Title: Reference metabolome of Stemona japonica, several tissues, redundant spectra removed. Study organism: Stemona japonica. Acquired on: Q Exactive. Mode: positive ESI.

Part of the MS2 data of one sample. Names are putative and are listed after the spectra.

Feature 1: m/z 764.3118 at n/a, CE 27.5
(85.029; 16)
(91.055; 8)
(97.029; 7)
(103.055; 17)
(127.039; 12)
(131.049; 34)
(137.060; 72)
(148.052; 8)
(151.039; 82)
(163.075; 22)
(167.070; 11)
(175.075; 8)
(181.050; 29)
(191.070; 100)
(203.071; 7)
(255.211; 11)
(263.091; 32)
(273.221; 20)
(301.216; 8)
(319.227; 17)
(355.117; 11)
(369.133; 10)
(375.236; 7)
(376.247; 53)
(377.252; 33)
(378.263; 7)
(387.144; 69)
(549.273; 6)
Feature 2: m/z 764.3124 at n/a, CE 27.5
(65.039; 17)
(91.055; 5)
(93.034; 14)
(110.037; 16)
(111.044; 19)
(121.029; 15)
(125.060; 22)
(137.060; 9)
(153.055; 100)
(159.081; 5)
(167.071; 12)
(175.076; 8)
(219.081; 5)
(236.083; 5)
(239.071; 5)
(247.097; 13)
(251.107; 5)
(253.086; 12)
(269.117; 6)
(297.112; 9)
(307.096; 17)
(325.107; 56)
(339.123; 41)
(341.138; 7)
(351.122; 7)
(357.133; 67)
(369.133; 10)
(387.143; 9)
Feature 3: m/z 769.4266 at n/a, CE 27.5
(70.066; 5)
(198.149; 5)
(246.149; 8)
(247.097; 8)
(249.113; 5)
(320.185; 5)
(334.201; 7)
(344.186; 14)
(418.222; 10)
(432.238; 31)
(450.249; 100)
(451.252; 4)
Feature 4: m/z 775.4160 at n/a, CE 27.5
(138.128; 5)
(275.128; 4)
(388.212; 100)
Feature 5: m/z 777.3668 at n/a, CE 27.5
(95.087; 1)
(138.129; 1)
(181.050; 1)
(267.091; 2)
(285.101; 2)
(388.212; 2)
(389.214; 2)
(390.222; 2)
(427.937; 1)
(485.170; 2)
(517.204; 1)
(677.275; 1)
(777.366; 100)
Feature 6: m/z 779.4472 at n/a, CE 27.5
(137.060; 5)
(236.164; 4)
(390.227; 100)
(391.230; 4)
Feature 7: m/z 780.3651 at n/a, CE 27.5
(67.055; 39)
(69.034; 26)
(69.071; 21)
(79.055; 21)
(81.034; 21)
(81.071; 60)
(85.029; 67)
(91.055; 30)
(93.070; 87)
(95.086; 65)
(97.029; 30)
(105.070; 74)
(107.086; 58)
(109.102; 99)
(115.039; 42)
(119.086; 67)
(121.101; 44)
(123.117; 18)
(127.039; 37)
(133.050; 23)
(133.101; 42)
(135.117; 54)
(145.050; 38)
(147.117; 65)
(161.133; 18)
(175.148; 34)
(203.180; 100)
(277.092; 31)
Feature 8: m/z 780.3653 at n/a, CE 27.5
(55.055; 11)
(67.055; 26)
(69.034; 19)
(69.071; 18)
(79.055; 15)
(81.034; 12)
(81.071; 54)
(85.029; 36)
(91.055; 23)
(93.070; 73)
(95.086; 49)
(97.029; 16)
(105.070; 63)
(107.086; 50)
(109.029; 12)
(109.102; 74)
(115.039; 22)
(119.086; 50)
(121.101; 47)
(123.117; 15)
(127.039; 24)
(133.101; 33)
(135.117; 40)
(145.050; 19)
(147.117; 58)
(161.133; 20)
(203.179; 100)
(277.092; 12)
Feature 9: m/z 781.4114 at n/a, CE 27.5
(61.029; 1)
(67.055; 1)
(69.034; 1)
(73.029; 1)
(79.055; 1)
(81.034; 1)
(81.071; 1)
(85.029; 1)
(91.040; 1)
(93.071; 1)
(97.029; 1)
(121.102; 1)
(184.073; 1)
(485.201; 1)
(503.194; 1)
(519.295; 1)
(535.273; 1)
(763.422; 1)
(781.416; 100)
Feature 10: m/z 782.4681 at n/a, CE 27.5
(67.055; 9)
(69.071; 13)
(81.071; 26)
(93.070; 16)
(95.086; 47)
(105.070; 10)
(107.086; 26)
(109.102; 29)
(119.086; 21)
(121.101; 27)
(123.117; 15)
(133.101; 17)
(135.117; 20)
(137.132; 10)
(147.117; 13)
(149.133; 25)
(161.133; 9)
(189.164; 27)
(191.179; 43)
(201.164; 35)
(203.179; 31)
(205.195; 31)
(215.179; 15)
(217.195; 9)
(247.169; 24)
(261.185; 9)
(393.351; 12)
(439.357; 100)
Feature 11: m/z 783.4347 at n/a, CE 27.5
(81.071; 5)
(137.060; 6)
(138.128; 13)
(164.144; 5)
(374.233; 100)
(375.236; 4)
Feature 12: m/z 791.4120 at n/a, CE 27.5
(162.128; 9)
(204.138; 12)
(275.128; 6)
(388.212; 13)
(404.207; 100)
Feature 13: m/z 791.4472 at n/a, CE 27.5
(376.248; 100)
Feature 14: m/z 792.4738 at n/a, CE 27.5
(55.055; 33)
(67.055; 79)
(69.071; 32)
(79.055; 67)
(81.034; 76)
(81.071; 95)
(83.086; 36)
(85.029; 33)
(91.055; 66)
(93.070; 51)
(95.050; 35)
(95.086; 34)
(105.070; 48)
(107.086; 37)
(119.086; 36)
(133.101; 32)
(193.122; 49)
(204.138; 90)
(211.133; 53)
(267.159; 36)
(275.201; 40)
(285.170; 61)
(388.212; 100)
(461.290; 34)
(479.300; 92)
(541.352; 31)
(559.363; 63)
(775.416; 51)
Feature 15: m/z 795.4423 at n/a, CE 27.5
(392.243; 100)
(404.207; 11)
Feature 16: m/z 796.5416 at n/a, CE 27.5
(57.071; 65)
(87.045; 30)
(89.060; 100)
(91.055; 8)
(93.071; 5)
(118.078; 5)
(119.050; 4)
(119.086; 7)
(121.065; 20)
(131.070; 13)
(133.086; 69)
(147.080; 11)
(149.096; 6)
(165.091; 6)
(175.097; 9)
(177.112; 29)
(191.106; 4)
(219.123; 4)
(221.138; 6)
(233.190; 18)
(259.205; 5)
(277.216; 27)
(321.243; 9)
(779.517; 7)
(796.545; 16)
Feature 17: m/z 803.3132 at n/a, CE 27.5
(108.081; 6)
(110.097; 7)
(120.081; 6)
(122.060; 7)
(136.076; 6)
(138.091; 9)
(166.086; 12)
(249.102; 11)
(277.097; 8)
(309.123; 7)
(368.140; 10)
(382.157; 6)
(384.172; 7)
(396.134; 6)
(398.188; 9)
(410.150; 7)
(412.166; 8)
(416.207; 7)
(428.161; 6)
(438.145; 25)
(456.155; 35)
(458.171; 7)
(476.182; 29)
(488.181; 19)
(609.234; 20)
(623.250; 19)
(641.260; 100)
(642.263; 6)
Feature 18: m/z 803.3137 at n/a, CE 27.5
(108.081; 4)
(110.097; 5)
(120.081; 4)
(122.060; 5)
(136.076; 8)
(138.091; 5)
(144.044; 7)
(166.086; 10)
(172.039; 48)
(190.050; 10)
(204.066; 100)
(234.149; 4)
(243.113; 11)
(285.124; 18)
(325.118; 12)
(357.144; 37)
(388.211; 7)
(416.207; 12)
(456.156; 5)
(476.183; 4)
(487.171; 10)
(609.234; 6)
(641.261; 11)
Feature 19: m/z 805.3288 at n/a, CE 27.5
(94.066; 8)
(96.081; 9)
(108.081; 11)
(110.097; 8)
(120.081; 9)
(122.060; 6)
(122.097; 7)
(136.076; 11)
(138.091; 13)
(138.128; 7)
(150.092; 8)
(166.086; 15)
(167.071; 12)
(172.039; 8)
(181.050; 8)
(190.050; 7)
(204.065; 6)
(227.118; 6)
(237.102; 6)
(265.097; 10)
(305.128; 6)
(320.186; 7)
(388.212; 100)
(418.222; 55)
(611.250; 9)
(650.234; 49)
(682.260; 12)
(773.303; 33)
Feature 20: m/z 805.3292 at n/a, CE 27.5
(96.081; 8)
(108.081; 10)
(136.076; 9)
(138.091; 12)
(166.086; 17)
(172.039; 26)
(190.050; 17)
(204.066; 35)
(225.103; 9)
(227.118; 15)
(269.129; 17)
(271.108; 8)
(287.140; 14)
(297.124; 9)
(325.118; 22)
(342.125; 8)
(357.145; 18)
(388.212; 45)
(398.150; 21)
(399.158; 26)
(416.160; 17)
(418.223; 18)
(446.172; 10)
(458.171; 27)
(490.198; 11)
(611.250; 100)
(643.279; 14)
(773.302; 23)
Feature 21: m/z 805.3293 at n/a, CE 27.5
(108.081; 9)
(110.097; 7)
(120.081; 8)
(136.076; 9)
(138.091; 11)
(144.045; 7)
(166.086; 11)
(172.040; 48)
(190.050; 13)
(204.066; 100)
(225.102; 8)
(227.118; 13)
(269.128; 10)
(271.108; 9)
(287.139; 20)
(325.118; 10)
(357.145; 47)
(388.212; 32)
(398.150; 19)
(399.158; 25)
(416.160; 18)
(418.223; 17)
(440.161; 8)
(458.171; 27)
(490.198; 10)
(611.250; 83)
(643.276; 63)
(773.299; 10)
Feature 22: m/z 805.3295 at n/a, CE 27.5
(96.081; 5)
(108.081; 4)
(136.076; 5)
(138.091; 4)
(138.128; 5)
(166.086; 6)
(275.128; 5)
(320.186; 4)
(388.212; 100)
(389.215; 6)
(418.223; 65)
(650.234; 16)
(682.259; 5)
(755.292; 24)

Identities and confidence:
1 (764.3118): The ion is C37H50NO16+. Estimated probability 1.00.
Annotated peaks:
  387.144: C21H23O7+
  378.263: C22H36NO4+
  376.247: C22H34NO4+
  369.133: C21H21O6+
  355.117: C20H19O6+
  319.227: C20H31O3+
  301.216: C20H29O2+
  273.221: C19H29O+
  263.091: C14H15O5+
  255.211: C19H27+
  203.071: C12H11O3+
  191.070: C11H11O3+
  181.050: C9H9O4+
  175.075: C11H11O2+
  167.070: C9H11O3+
  163.075: C10H11O2+
  151.039: C8H7O3+
  137.060: C8H9O2+
  131.049: C9H7O+
  127.039: C6H7O3+
  103.055: C8H7+
  97.029: C5H5O2+
  91.055: C7H7+
  85.029: C4H5O2+
2 (764.3124): C37H50NO16+; most likely C37H46O16 as [M+NH4]+. No structure assigned. Estimated probability 0.95.
Annotated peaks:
  387.143: C21H23O7+
  369.133: C21H21O6+
  357.133: C20H21O6+
  351.122: C21H19O5+
  341.138: C20H21O5+
  339.123: C20H19O5+
  325.107: C19H17O5+
  307.096: C19H15O4+
  297.112: C18H17O4+
  269.117: C17H17O3+
  253.086: C16H13O3+
  251.107: C17H15O2+
  247.097: C14H15O4+
  239.071: C15H11O3+
  219.081: C16H11O+
  175.076: C11H11O2+
  167.071: C9H11O3+
  159.081: C11H11O+
  153.055: C8H9O3+
  137.060: C8H9O2+
  125.060: C7H9O2+
  121.029: C7H5O2+
  111.044: C6H7O2+
  110.037: C6H6O2+•
  93.034: C6H5O+
  91.055: C7H7+
  65.039: C5H5+
3 (769.4266): No annotation.
4 (775.4160): No confident match or formula.
5 (777.3668): No annotation.
6 (779.4472): Ion formula probably C44H63N2O10+.
Annotated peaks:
  390.227: C22H32NO5+
  236.164: C14H22NO2+
  137.060: C8H9O2+
7 (780.3651): C35H58NO18+; most likely C35H54O18 as [M+NH4]+. No structure assigned. Estimated probability 0.97.
Annotated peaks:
  277.092: C11H17O8+
  203.180: C15H23+
  175.148: C13H19+
  161.133: C12H17+
  147.117: C11H15+
  145.050: C6H9O4+
  135.117: C10H15+
  133.101: C10H13+
  133.050: C5H9O4+
  127.039: C6H7O3+
  123.117: C9H15+
  121.101: C9H13+
  119.086: C9H11+
  115.039: C5H7O3+
  109.102: C8H13+
  107.086: C8H11+
  105.070: C8H9+
  97.029: C5H5O2+
  95.086: C7H11+
  93.070: C7H9+
  91.055: C7H7+
  85.029: C4H5O2+
  81.071: C6H9+
  81.034: C5H5O+
  79.055: C6H7+
  69.071: C5H9+
  69.034: C4H5O+
  67.055: C5H7+
8 (780.3653): C35H58NO18+; most likely C35H54O18 as [M+NH4]+. No structure assigned. Estimated probability 0.97.
Annotated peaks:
  277.092: C11H17O8+
  203.179: C15H23+
  161.133: C12H17+
  147.117: C11H15+
  145.050: C6H9O4+
  135.117: C10H15+
  133.101: C10H13+
  127.039: C6H7O3+
  123.117: C9H15+
  121.101: C9H13+
  119.086: C9H11+
  115.039: C5H7O3+
  109.102: C8H13+
  109.029: C6H5O2+
  107.086: C8H11+
  105.070: C8H9+
  97.029: C5H5O2+
  95.086: C7H11+
  93.070: C7H9+
  91.055: C7H7+
  85.029: C4H5O2+
  81.071: C6H9+
  81.034: C5H5O+
  79.055: C6H7+
  69.071: C5H9+
  69.034: C4H5O+
  67.055: C5H7+
  55.055: C4H7+
9 (781.4114): No confident match or formula.
10 (782.4681): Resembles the [M+NH4]+ spectrum of Zingibroside R1 (CC1(C)CCC2(C(=O)O)CCC3(C)C(=CCC4C5(C)CCC(OC6OC(C(=O)O)C(O)C(O)C6OC6OC(CO)C(O)C(O)C6O)C(C)(C)C5CCC43C)C2C1, m/z 812.4791); the precursor differs by -CH2O. 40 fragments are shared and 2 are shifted. Ion C41H68NO13+, neutral C41H64O13.
Annotated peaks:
  439.357: C30H47O2+
  393.351: C29H45+
  261.185: C17H25O2+
  247.169: C16H23O2+
  217.195: C16H25+
  215.179: C16H23+
  205.195: C15H25+
  203.179: C15H23+
  201.164: C15H21+
  191.179: C14H23+
  189.164: C14H21+
  161.133: C12H17+
  149.133: C11H17+
  147.117: C11H15+
  137.132: C10H17+
  135.117: C10H15+
  133.101: C10H13+
  123.117: C9H15+
  121.101: C9H13+
  119.086: C9H11+
  109.102: C8H13+
  107.086: C8H11+
  105.070: C8H9+
  95.086: C7H11+
  93.070: C7H9+
  81.071: C6H9+
  69.071: C5H9+
  67.055: C5H7+
11 (783.4347): No confident match or formula.
12 (791.4120): Not annotated.
13 (791.4472): No annotation.
14 (792.4738): The ion is C39H70NO15+. Estimated probability 0.94.
Annotated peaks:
  479.300: C27H43O7+
  388.212: C22H30NO5+
  285.170: C15H25O5+
  275.201: C18H27O2+
  267.159: C15H23O4+
  211.133: C12H19O3+
  204.138: C13H18NO+
  193.122: C12H17O2+
  133.101: C10H13+
  119.086: C9H11+
  107.086: C8H11+
  105.070: C8H9+
  95.086: C7H11+
  95.050: C6H7O+
  93.070: C7H9+
  91.055: C7H7+
  85.029: C4H5O2+
  83.086: C6H11+
  81.071: C6H9+
  81.034: C5H5O+
  79.055: C6H7+
  69.071: C5H9+
  67.055: C5H7+
  55.055: C4H7+
15 (795.4423): Not annotated.
16 (796.5416): C40H78NO14+; most likely C40H74O14 as [M+NH4]+. No structure assigned.
Annotated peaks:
  796.545: precursor
  779.517: C40H75O14+ (loss of NH3)
  321.243: C20H33O3+
  277.216: C18H29O2+
  259.205: C18H27O+
  233.190: C16H25O+
  221.138: C10H21O5+
  219.123: C10H19O5+
  191.106: C12H15O2+
  177.112: C8H17O4+
  175.097: C8H15O4+
  165.091: C10H13O2+
  149.096: C10H13O+
  147.080: C10H11O+
  133.086: C6H13O3+
  131.070: C6H11O3+
  121.065: C8H9O+
  119.086: C9H11+
  119.050: C8H7O+
  93.071: C7H9+
  91.055: C7H7+
  89.060: C4H9O2+
  87.045: C4H7O2+
  57.071: C4H9+
Ranked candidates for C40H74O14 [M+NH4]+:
  Triton X-100.13, CC(C)(C)CC(C)(C)c1ccc(OCCOCCOCCOCCOCCOCCOCCOCCOCCOCCOCCOCCOCCO)cc1, p=0.48
  CCCCCCCCc1ccc(OCCOCCOCCOCCOCCOCCOCCOCCOCCOCCOCCOCCOCCO)cc1, p=0.15
  other, p=0.37
17 (803.3132): C41H47N4O13+; most likely C41H46N4O13 as [M+H]+. No structure assigned. Estimated probability 0.99.
Annotated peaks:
  641.260: C35H37N4O8+
  488.181: C27H26N3O6+
  476.182: C26H26N3O6+
  458.171: C26H24N3O5+
  456.155: C26H22N3O5+
  438.145: C26H20N3O4+
  428.161: C25H22N3O4+
  416.207: C23H30NO6+
  412.166: C25H22N3O3+
  410.150: C25H20N3O3+
  396.134: C24H18N3O3+
  368.140: C23H18N3O2+
  309.123: C18H17N2O3+
  277.097: C17H13N2O2+
  249.102: C16H13N2O+
  166.086: C9H12NO2+
  138.091: C8H12NO+
  136.076: C8H10NO+
  122.060: C7H8NO+
  120.081: C8H10N+
  110.097: C7H12N+
  108.081: C7H10N+
18 (803.3137): C41H47N4O13+; most likely C41H46N4O13 as [M+H]+. No structure assigned. Estimated probability 0.97.
Annotated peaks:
  641.261: C35H37N4O8+
  487.171: C24H27N2O9+
  476.183: C26H26N3O6+
  456.156: C26H22N3O5+
  416.207: C23H30NO6+
  388.211: C22H30NO5+
  357.144: C19H21N2O5+
  325.118: C18H17N2O4+
  285.124: C16H17N2O3+
  243.113: C14H15N2O2+
  234.149: C14H20NO2+
  204.066: C11H10NO3+
  190.050: C10H8NO3+
  172.039: C10H6NO2+
  166.086: C9H12NO2+
  144.044: C9H6NO+
  138.091: C8H12NO+
  136.076: C8H10NO+
  122.060: C7H8NO+
  120.081: C8H10N+
  110.097: C7H12N+
  108.081: C7H10N+
19 (805.3288): C41H49N4O13+; most likely C41H48N4O13 as [M+H]+. No structure assigned. Estimated probability 0.95.
Annotated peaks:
  773.303: C40H45N4O12+ (loss of CH4O)
  682.260: C34H40N3O12+
  650.234: C33H36N3O11+
  418.222: C23H32NO6+
  388.212: C22H30NO5+
  320.186: C18H26NO4+
  305.128: C19H17N2O2+
  265.097: C16H13N2O2+
  237.102: C15H13N2O+
  227.118: C14H15N2O+
  204.065: C11H10NO3+
  190.050: C10H8NO3+
  181.050: C9H9O4+
  172.039: C10H6NO2+
  167.071: C9H11O3+
  166.086: C9H12NO2+
  150.092: C9H12NO+
  138.128: C9H16N+
  138.091: C8H12NO+
  136.076: C8H10NO+
  122.097: C8H12N+
  122.060: C7H8NO+
  120.081: C8H10N+
  110.097: C7H12N+
  108.081: C7H10N+
  96.081: C6H10N+
  94.066: C6H8N+
20 (805.3292): Tentative: Ep-PxB-5 (C41H48N4O13, [M+H]+), C=CC1=C(C)C(=Cc2[nH]c(C3c4[nH]c(Cc5[nH]c(C=O)c(C)c5CCOC5OC(CO)C(O)C(O)C5O)c(C)c4C(=O)C3C(=O)OC)c(CCC(=O)O)c2C)NC1=O, or a close isomer.
Annotated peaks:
  773.302: C40H45N4O12+ (loss of CH4O)
  490.198: C27H28N3O6+
  458.171: C26H24N3O5+
  446.172: C25H24N3O5+
  416.160: C24H22N3O4+
  399.158: C26H23O4+
  398.150: C24H20N3O3+
  357.145: C19H21N2O5+
  325.118: C18H17N2O4+
  297.124: C17H17N2O3+
  287.140: C16H19N2O3+
  271.108: C15H15N2O3+
  269.129: C16H17N2O2+
  227.118: C14H15N2O+
  204.066: C11H10NO3+
  190.050: C10H8NO3+
  166.086: C9H12NO2+
  138.091: C8H12NO+
  136.076: C8H10NO+
21 (805.3293): Tentative: Ep-PxB-5 (C41H48N4O13, [M+H]+), C=CC1=C(C)C(=Cc2[nH]c(C3c4[nH]c(Cc5[nH]c(C=O)c(C)c5CCOC5OC(CO)C(O)C(O)C5O)c(C)c4C(=O)C3C(=O)OC)c(CCC(=O)O)c2C)NC1=O, or a close isomer.
Annotated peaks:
  643.276: C35H39N4O8+
  490.198: C27H28N3O6+
  458.171: C26H24N3O5+
  440.161: C26H22N3O4+
  416.160: C24H22N3O4+
  398.150: C24H20N3O3+
  357.145: C19H21N2O5+
  325.118: C18H17N2O4+
  287.139: C16H19N2O3+
  271.108: C15H15N2O3+
  269.128: C16H17N2O2+
  227.118: C14H15N2O+
  204.066: C11H10NO3+
  190.050: C10H8NO3+
  166.086: C9H12NO2+
  138.091: C8H12NO+
  136.076: C8H10NO+
22 (805.3295): C41H49N4O13+; most likely C41H48N4O13 as [M+H]+. No structure assigned.
Annotated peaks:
  755.292: C40H43N4O11+ (loss of CH6O2)
  682.259: C34H40N3O12+
  650.234: C33H36N3O11+
  418.223: C23H32NO6+
  388.212: C22H30NO5+
  320.186: C18H26NO4+
  275.128: C16H19O4+
  166.086: C9H12NO2+
  138.128: C9H16N+
  138.091: C8H12NO+
  136.076: C8H10NO+
  108.081: C7H10N+
  96.081: C6H10N+
